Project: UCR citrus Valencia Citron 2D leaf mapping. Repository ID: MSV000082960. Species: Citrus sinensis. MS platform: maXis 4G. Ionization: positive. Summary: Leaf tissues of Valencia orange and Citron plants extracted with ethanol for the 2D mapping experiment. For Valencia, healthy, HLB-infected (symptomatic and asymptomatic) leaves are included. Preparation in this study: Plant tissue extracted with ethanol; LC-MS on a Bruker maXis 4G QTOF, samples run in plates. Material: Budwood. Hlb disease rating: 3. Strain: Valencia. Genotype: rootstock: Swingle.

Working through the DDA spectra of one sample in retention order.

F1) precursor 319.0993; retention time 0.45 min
114.0861	12
122.0247	12
132.1033	77
138.0866	32
149.0251	12
157.0489	46	C7H9O4+
160.0974	17
170.9996	16
171.0252	204	C5H8NaO5+
176.0372	33
205.0370	12
247.0613	15
317.1163	41
319.1002	999	precursor
Call: Composition C11H20NaO9+; not identified further. This ion alone may not settle the call.

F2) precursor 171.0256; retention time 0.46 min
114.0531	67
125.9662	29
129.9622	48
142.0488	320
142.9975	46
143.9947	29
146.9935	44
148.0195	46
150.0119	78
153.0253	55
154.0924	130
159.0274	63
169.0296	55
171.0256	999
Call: Unknown.

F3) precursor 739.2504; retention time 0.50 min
97.0291	103	C5H5O2+
115.0347	61
135.0644	177	C5H11O4+
153.0743	999	C5H13O5+
211.0593	92	C10H11O5+
231.0859	87	C10H15O6+
255.0470	156
265.0892	159	C10H17O8+
285.1168	520	C10H21O9+
286.1212	70
323.0988	220	C12H19O10+
343.1178	100	C19H19O6+
417.1522	71
475.1665	58	C17H31O15+
Call: Likely formula C27H46O23 ([M+H]+, ion C27H47O23+). Likely class: Organooxygen compounds.
Chance of each structure for C27H46O23 [M+H]+: 9% COC1C(C(=O)O)OC(OC2C(OC3COC(OC(CO)C(O)C(O)CO)C(O)C3O)OCC(OC3OCC(O)C(O)C3O)C2O)C(O)C1O; 5% COC1C(C(=O)O)OC(OC2C(OC3COC(OC4COC(OC(CO)C(O)C(O)CO)C(O)C4O)C(O)C3O)OCC(O)C2O)C(O)C1O (in silico); 86% none of these

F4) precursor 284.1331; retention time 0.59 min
85.0279	591	C4H5O2+
91.0381	215	C3H7O3+
97.0279	147	C5H5O2+
105.0540	123	C4H9O3+
127.0376	407	C6H7O3+
145.0488	999	C6H9O4+
152.0569	298
163.0590	930	C6H11O5+
180.0883	141
185.0124	98
203.0206	216
221.0313	125
267.1070	424	C10H19O8+ loss of NH3
284.1303	130
Call: Likely formula C10H18O8 ([M+NH4]+, ion C10H22NO8+).

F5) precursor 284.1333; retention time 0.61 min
85.0279	740	C4H5O2+
87.0448	110	C4H7O2+
91.0380	96	C3H7O3+
97.0277	233	C5H5O2+
105.0543	174	C4H9O3+
127.0379	253	C6H7O3+
145.0499	999	C6H9O4+
152.0561	208	C4H10NO5+
163.0592	867	C6H11O5+
180.0847	206
203.0245	207
221.0335	109
231.0868	135	C10H15O6+ loss of 2 H2O + NH3
267.1070	220	C10H19O8+ loss of NH3
Call: Composition C10H22NO8+; not identified further.

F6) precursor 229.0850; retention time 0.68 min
159.0453	36	C10H7O2+ loss of C4H6O
163.0390	13	C9H7O3+ loss of C5H6
168.0367	41
173.1693	13
175.0379	160	C10H7O3+ loss of C4H6
185.0595	13	C12H9O2+ loss of C2H4O
185.0944	13	C13H13O+ loss of CO2
187.0397	36	C11H7O3+ loss of C3H6
187.0732	31
201.0544	13	C12H9O3+ loss of C2H4
211.0749	29	C14H11O2+ loss of H2O
213.0515	50
214.0589	41
229.0843	999	precursor
Call: Composition C14H13O3+; not identified further.
Chance of each structure: 25% Marmesin, CC(C)(O)C1Cc2cc3ccc(=O)oc3cc2O1 as [M+H-H2O]+; 10% Seselin, CC1(C)C=Cc2c(ccc3ccc(=O)oc23)O1 as [M+H]+; 65% none of these

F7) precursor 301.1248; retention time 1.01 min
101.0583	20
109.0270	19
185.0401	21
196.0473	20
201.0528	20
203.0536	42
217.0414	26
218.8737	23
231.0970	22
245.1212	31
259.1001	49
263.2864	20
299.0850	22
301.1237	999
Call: Not annotated.

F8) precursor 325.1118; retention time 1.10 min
81.0341	198	C5H5O+
85.0290	885	C4H5O2+
87.0062	424	C3H3O3+
99.0458	187
105.0179	695	C3H5O4+
109.0270	201	C6H5O2+
127.0382	999	C6H7O3+
145.0500	790	C6H9O4+
189.0362	249
213.0343	293
231.0513	512	C9H11O7+ loss of C3H10O3
249.0597	256	C9H13O8+ loss of C3H8O2
284.0974	146
297.1111	168
Call: Composition C12H21O10+; not identified further.

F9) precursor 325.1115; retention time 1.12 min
81.0332	214	C5H5O+
85.0254	195
87.0052	88
97.0264	151
105.0168	673	C3H5O4+
109.0274	149	C6H5O2+
127.0380	999	C6H7O3+
145.0482	467	C6H9O4+
159.0326	174
167.0658	126
231.0474	263
249.0604	151	C9H13O8+ loss of C3H8O2
289.0916	73	C12H17O8+ loss of 2 H2O
307.1017	93	C12H19O9+ loss of H2O
Call: Composition C12H21O10+; not identified further.

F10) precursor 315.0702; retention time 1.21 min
101.0238	46	C4H5O3+
105.0323	999	C7H5O+
106.0359	45
123.0436	111	C7H7O2+
129.0182	50	C5H5O4+
147.0279	83	C5H7O5+
251.0518	30
297.0614	178	C13H13O8+ loss of H2O
Call: Composition C13H15O9+; not identified further.

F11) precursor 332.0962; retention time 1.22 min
101.0239	44	C4H5O3+
105.0328	999	C7H5O+
106.0357	69
119.0321	35
123.0429	103	C7H7O2+
147.0250	47
149.0577	60
165.0416	37
193.0345	42	C6H9O7+
251.0560	37
297.0596	481	C13H13O8+ loss of H2O + NH3
298.0654	75
315.0732	73	C13H15O9+ loss of NH3
Call: Likely formula C13H14O9 ([M+NH4]+, ion C13H18NO9+).
Chance of each structure for C13H14O9 [M+NH4]+: 50% 2-benzoyloxy-3,4,5-trihydroxyhexanedioic acid, O=C(OC(C(=O)O)C(O)C(O)C(O)C(=O)O)c1ccccc1; 4% O=C(OC(C(O)C(=O)O)C(O)C(O)C(=O)O)c1ccccc1 (in silico); 46% none of these

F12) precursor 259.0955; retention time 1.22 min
105.0339	39	C7H5O+
128.0620	22
131.0508	37
189.0558	53	C11H9O3+ loss of C4H6O
201.0497	37
205.0499	93	C11H9O4+ loss of C4H6
217.0497	49	C12H9O4+ loss of C3H6
227.0651	40
229.0476	225	C13H9O4+ loss of C2H6
229.0825	22
230.0558	31
243.1032	30
244.0757	50
259.0944	999	precursor
Call: Composition C15H15O4+; not identified further.
Chance of each structure for C15H14O4 [M+H]+: 10% 5-Methoxyseselin, COc1cc2c(c3oc(=O)ccc13)C=CC(C)(C)O2; 6% Alloxanthoxyletin, COc1cc2oc(=O)ccc2c2c1C=CC(C)(C)O2; 4% Ptaeroxylin, CC1=CCc2c(cc3oc(C)cc(=O)c3c2O)OC1; 3% Xanthoxyletin, COc1c2c(cc3oc(=O)ccc13)OC(C)(C)C=C2; 77% none of these

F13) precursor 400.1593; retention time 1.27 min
85.0290	11
97.0308	10
103.0386	11
109.0284	22	C6H5O2+
121.0634	316	C8H9O+
122.0659	36
127.0382	29	C6H7O3+
145.0461	15
152.1065	213	C9H14NO+
187.0595	15	C8H11O5+
314.1577	18	C15H24NO6+ loss of C3H2O3
356.1682	63	C17H26NO7+ loss of CO2
357.1700	11
400.1589	999	precursor
Call: Likely formula C18H25NO9 ([M+H]+, ion C18H26NO9+). Likely class: Organooxygen compounds.
Chance of each structure for C18H25NO9 [M+H]+: 22% CNCCc1ccc(OC2OC(COC(=O)CC(=O)O)C(O)C(O)C2O)cc1 (in silico); 78% none of these

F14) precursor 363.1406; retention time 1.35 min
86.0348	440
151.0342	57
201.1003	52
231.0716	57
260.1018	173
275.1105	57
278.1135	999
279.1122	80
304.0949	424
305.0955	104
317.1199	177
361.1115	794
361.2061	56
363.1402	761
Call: Unassigned.

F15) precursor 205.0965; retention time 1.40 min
118.0644	85	C8H8N+ loss of C3H5NO2
132.0803	47	C9H10N+ loss of C2H3NO2
144.0793	76	C10H10N+ loss of CH3NO2
146.0590	268	C9H8NO+ loss of C2H5NO
159.0903	70	C10H11N2+ loss of CH2O2
188.0694	999	C11H10NO2+ loss of NH3
189.0735	108
205.0963	305	precursor
Call: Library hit: Tryptophan; C11H12N2O2; [M+H]+; NC(Cc1c[nH]c2ccccc12)C(=O)O. The isomer O=C(O)CNCc1c[nH]c2ccccc12 fits about as well. (Indoles and derivatives)

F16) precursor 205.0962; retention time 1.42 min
118.0640	60	C8H8N+ loss of C3H5NO2
132.0778	31
144.0801	61	C10H10N+ loss of CH3NO2
146.0590	213	C9H8NO+ loss of C2H5NO
159.0911	38	C10H11N2+ loss of CH2O2
188.0692	999	C11H10NO2+ loss of NH3
189.0741	100
205.0958	272	precursor
Call: [M+H]+ of Tryptophan (C11H12N2O2); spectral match. NC(Cc1c[nH]c2ccccc12)C(=O)O Ambiguous: O=C(O)CNCc1c[nH]c2ccccc12 fits too. (Organoheterocyclic compounds > Indoles and derivatives)

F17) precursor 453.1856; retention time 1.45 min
127.0352	8
160.0743	134	C10H10NO+
161.0750	8
177.0529	10	C10H9O3+
202.0850	17	C12H12NO2+
203.0868	7
205.1324	46	C12H17N2O+
270.1044	6
322.1339	8
408.1268	10	C19H22NO9+ loss of C2H7N
409.1228	6	C18H21N2O9+ loss of C3H8
409.1969	17	C20H29N2O7+ loss of CO2
410.1947	8
453.1855	999	precursor
Call: Likely formula C21H28N2O9 ([M+H]+, ion C21H29N2O9+).
Chance of each structure for C21H28N2O9 [M+H]+: 10% CN(C)CCc1c[nH]c2ccc(OC3OC(COC(=O)CC(=O)O)C(O)C(O)C3O)cc12 (in silico); 90% none of these

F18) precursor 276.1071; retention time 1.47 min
83.0483	96	C5H7O+
84.0794	65	C5H10N+
120.0806	49	C8H10N+
144.1016	954	C7H14NO2+
145.1037	51
172.0979	108	C8H14NO3+
177.0537	78	C10H9O3+ loss of CH9NO4
186.1119	44	C9H16NO3+ loss of C2H2O4
190.1062	388	C8H16NO4+ loss of C3H2O3
229.0885	47
234.0984	101	C9H16NO6+ loss of C2H2O
240.0860	116	C11H14NO5+ loss of 2 H2O
258.0947	83	C11H16NO6+ loss of H2O
276.1061	999	precursor
Call: Composition C11H18NO7+; not identified further. Likely class: Carboxylic acids and derivatives.

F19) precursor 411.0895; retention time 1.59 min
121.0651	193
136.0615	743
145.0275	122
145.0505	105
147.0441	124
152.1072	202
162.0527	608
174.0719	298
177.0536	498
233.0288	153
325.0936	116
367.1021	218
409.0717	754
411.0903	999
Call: No confident match or formula.

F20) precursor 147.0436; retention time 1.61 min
117.0327	41	C8H5O+ loss of CH2O
119.0492	468	C8H7O+ loss of CO
124.0164	219
129.0877	60
130.0008	62
147.0441	999	precursor
Call: Composition C9H7O2+; not identified further.

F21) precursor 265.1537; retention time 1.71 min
89.1062	35	C4H13N2+
117.0325	39	C8H5O+
145.0272	261	C9H5O2+
149.0570	55
177.0538	999	C10H9O3+ feruloyl acylium
178.0567	112
202.9997	36
248.1271	97	C14H18NO3+ loss of NH3
265.1541	869	precursor
Call: [M+H]+ of Feruloylputrescine (C14H20N2O3); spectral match. COc1cc(C=CC(=O)NCCCCN)ccc1O. (Phenylpropanoids and polyketides / Cinnamic acids and derivatives)

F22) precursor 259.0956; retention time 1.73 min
81.0710	33	C6H9+
170.0620	32
189.0568	47
201.0517	63
202.0838	27
205.0493	50	C11H9O4+ loss of C4H6
210.9888	35
217.0498	79	C12H9O4+ loss of C3H6
217.0829	44
227.0691	110	C14H11O3+ loss of CH4O
229.0489	180	C13H9O4+ loss of C2H6
229.0814	34
230.0531	28
259.0955	999	precursor
Call: Composition C15H15O4+; not identified further.
Chance of each structure for C15H14O4 [M+H]+: 7% 5-Methoxyseselin, COc1cc2c(c3oc(=O)ccc13)C=CC(C)(C)O2; 6% 4-methoxy-8,8-dimethylpyrano[2,3-f]chromen-2-one, COc1cc(=O)oc2c3c(ccc12)OC(C)(C)C=C3; 5% Alloxanthoxyletin, COc1cc2oc(=O)ccc2c2c1C=CC(C)(C)O2; 4% Xanthoxyletin, COc1c2c(cc3oc(=O)ccc13)OC(C)(C)C=C2; 78% none of these

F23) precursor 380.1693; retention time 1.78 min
85.0278	12	C4H5O2+
159.0694	8
173.0800	10	C8H13O4+
174.0911	60	C11H12NO+
186.0895	10	C12H12NO+
200.1065	44	C13H14NO+
218.0818	8	C12H12NO3+
218.1174	171	C13H16NO2+
219.1195	24
228.1028	23	C14H14NO2+
260.1280	8	C15H18NO3+
336.1414	29	C17H22NO6+ loss of C2H4O
360.2378	12
380.1696	999	precursor
Call: Likely formula C19H25NO7 ([M+H]+, ion C19H26NO7+).

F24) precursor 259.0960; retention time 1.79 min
159.0006	27
201.0531	26	C12H9O3+ loss of C3H6O
202.0275	37
205.0504	56	C11H9O4+ loss of C4H6
217.0492	110	C12H9O4+ loss of C3H6
227.0719	81	C14H11O3+ loss of CH4O
229.0481	174	C13H9O4+ loss of C2H6
230.0527	28
230.0843	30
239.0832	28
243.0974	47
244.0724	28
252.9499	27
259.0951	999	precursor
Call: Composition C15H15O4+; not identified further.
Chance of each structure for C15H14O4 [M+H]+: 10% 5-Methoxyseselin, COc1cc2c(c3oc(=O)ccc13)C=CC(C)(C)O2; 4% Xanthoxyletin, COc1c2c(cc3oc(=O)ccc13)OC(C)(C)C=C2; 3% Alloxanthoxyletin, COc1cc2oc(=O)ccc2c2c1C=CC(C)(C)O2; 83% none of these

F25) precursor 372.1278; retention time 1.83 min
106.0278	323	C6H4NO+
109.0290	128	C6H5O2+
124.0380	862	C6H6NO2+
127.0368	186
147.0424	480
177.0506	358
250.0700	856	C12H12NO5+
265.0855	96
268.0804	999	C12H14NO6+
286.0855	154
293.0813	71
327.1546	110
353.0907	85
372.1262	973	precursor
Call: Likely formula C16H21NO9 ([M+H]+, ion C16H22NO9+).
Chance of each structure for C16H21NO9 [M+H]+: 13% CC(C)(OC1OC(COC(=O)c2cccnc2)C(O)C(O)C1O)C(=O)O (in silico); 87% none of these

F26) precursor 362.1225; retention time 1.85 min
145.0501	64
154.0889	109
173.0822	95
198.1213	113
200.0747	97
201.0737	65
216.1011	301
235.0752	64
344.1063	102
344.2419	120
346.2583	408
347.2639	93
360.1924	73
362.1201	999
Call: No annotation.

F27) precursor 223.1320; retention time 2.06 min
81.0689	248	C6H9+
113.0226	204	C5H5O3+
119.0842	150	C9H11+
121.0627	113
149.0588	804	C9H9O2+ loss of C4H10O
151.0721	112
159.1147	191
163.1121	199	C11H15O+ loss of C2H4O2
167.0700	999	C9H11O3+ loss of C4H8
177.1286	130	C12H17O+ loss of CH2O2
187.1115	170	C13H15O+ loss of 2 H2O
205.1199	539
206.1273	158
223.1329	638	precursor
Call: Composition C13H19O3+; not identified further.

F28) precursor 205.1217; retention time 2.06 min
91.0531	96	C7H7+
105.0705	150	C8H9+
117.0700	172	C9H9+ loss of C4H8O2
121.0650	89	C8H9O+ loss of C5H8O
121.1010	93	C9H13+ loss of C4H4O2
131.0836	132
144.0892	134
145.0641	255	C10H9O+ loss of C3H8O
145.1007	112	C11H13+ loss of C2H4O2
149.0594	106	C9H9O2+ loss of C4H8
159.1162	722	C12H15+ loss of CH2O2
161.1302	112
187.1104	167	C13H15O+ loss of H2O
205.1221	999	precursor
Call: Composition C13H17O2+; not identified further.

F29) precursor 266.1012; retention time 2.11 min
84.0431	80	C4H6NO+
91.0531	135	C7H7+
102.0531	103
127.0342	82
130.0504	999	C5H8NO3+
148.0611	580	C5H10NO4+
162.0531	182
207.0614	102
220.0936	152
243.0493	83
245.0564	102
247.1094	143
248.0873	82
254.0503	367
Call: Likely formula C13H15NO5 ([M+H]+, ion C13H16NO5+). Likely class: Carboxylic acids and derivatives.
Chance of each structure for C13H15NO5 [M+H]+: 31% N-Phenylacetylglutamic acid, O=C(O)CCC(NC(=O)Cc1ccccc1)C(=O)O; 5% CC(C(=O)O)C(NC(=O)Cc1ccccc1)C(=O)O (in silico); 64% none of these

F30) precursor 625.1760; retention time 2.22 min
325.0685	249	C18H13O6+
337.0683	148	C19H13O6+
355.0802	460	C19H15O7+
367.0805	290	C20H15O7+
385.0918	217	C20H17O8+
409.0903	289
439.1025	177
451.1042	163	C17H23O14+
469.1108	165
487.1218	315	C24H23O11+
505.1303	140	C24H25O12+
589.1518	154	C28H29O14+ loss of 2 H2O
607.1658	472	C28H31O15+ loss of H2O
625.1755	999	precursor
Call: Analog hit: 5,7-dihydroxy-3-(4-hydroxyphenyl)-6,8-bis[3,4,5-trihydroxy-6-(hydroxymethyl)oxan-2-yl]chromen-4-one | O=c1c(-c2ccc(O)cc2)coc2c(C3OC(CO)C(O)C(O)C3O)c(O)c(C3OC(CO)C(O)C(O)C3O)c(O)c12 | [M+H]+ | delta +30.0106 | +CH2O. So [M+H]+ of C28H32O16. The link is tentative.
